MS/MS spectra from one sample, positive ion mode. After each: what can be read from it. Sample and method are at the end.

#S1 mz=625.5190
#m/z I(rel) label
55.0549 208 C4H7+
67.0549 944 C5H7+
69.0706 310 C5H9+
79.0547 398 C6H7+
81.0704 1000 C6H9+
91.0547 299 C7H7+
93.0703 688 C7H9+
95.0859 850 C7H11+
105.0702 198 C8H9+
107.0859 401 C8H11+
109.1015 403 C8H13+
121.1014 393 C9H13+
133.1010 217 C10H13+
625.5181 791 C41H69O4+ precursor
Result: Ion formula C41H69O4+; adduct and structure open. Confidence 0.94. Retention 13.4 min.

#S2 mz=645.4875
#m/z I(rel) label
67.0548 839 C5H7+
79.0548 864 C6H7+
81.0705 802 C6H9+
91.0547 781 C7H7+
93.0703 1000 C7H9+
95.0860 627 C7H11+
105.0703 488 C8H9+
107.0858 559 C8H11+
117.0702 400 C9H9+
119.0858 501 C9H11+
121.1013 519 C9H13+
131.0855 537 C10H11+
133.1012 372 C10H13+
645.4866 582 C41H66NaO4+ precursor
Result: Ion formula C41H66NaO4+; adduct and structure open. Another ion of the same compound would help confirm this. Confidence 0.93. Retention 13.5 min.

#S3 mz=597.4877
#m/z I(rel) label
67.0549 778 C5H7+
69.0706 214 C5H9+
79.0548 414 C6H7+
81.0704 1000 C6H9+
91.0548 190 C7H7+
93.0703 597 C7H9+
95.0860 897 C7H11+
107.0858 356 C8H11+
109.1015 423 C8H13+
121.1012 452 C9H13+
123.1172 267 C9H15+
133.1015 187 C10H13+
135.1169 331 C10H15+
597.4881 899 C39H65O4+ precursor
Result: Ion formula C39H65O4+; adduct and structure open. Confidence 1.00. Retention 13.4 min.

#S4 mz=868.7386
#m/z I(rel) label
67.0549 686 C5H7+
69.0703 307 C5H9+
79.0547 330 C6H7+
81.0706 875 C6H9+
83.0860 387 C6H11+
93.0702 445 C7H9+
95.0859 648 C7H11+
109.1013 351 C8H13+
121.1013 449 C9H13+
135.1169 362 C10H15+
214.9191 378
571.4736 790 C37H63O4+
573.4876 1000 C37H65O4+
597.4865 669
Result: Lipid: TG 52:6 (C55H94O6, [M+NH4]+). Retention 13.5 min.

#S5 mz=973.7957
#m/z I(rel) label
79.0549 381 C6H7+
81.0704 631 C6H9+
91.0547 402 C7H7+
93.0704 404 C7H9+
95.0860 522 C7H11+
105.0704 312 C8H9+
107.0861 222 C8H11+
109.1016 261 C8H13+
119.0857 221 C9H11+
121.1016 211 C9H13+
131.0859 255 C10H11+
623.5043 251 C41H67O4+
645.4862 1000 C38H65N2O6+
717.4844 513
Result: Ion formula C62H105N2O6+; adduct and structure open. Another ion of the same compound would help confirm this. Confidence 0.91. Retention 13.5 min.

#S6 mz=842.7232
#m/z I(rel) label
67.0548 631 C5H7+
81.0705 913 C6H9+
83.0860 363 C6H11+
93.0702 448 C7H9+
95.0857 797 C7H11+
109.1014 445 C8H13+
121.1008 410 C9H13+
123.1170 328 C9H15+
135.1169 332 C10H15+
302.2059 564
545.4548 637
547.4735 1000 C35H63O4+
571.4729 516 C37H63O4+
597.4860 615
Result: triacylglycerol; TG 50:5; C53H92O6; [M+NH4]+. Sum composition; the individual chains are not resolved. Retention 13.4 min.

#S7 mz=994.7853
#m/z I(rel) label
79.0549 348 C6H7+
81.0704 494 C6H9+
91.0545 535 C7H7+
93.0706 460 C7H9+
95.0858 444 C7H11+
105.0701 257 C8H9+
109.1015 206 C8H13+
117.0701 255 C9H9+
119.0860 294 C9H11+
121.1018 276 C9H13+
131.0856 291 C10H11+
133.1013 243 C10H13+
135.1166 188 C10H15+
649.5182 1000
Result: [M+NH4]+ of TG 62:13, C65H100O6 (rule-based lipid annotation). Retention 13.5 min.

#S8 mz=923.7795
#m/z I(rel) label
67.0549 730 C5H7+
79.0546 365 C6H7+
81.0704 1000 C6H9+
93.0703 489 C7H9+
95.0859 776 C7H11+
107.0859 338 C8H11+
109.1015 400 C8H13+
121.1012 451 C9H13+
573.4870 386 C32H65N2O6+
595.4660 707
625.5146 371 C36H69N2O6+
626.5128 333
645.4876 419 C38H65N2O6+
667.4722 464
Result: Ion formula C58H103N2O6+; adduct and structure open. Another ion of the same compound would help confirm this. Confidence 0.97. Retention 13.5 min.

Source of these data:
Organism or sample type: Mus musculus
Mass spectrometer: Thermo Q Exactive HF-X Orbitrap
Study design: Mice carrying the p53 K316P mutation, which shifts p53 toward the cytoplasm, show higher liver lipid levels. Liver lipidomics compared four wild type and four K316P mutant mice to probe the mechanism.
Genotype: wild type
Material: liver
Strain: C57BL/6J
Extract: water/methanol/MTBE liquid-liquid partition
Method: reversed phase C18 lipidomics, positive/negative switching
Dataset: p53 K316P mutation results in increased liver triglyceride levels and increased rates of de novo lipogenesis.
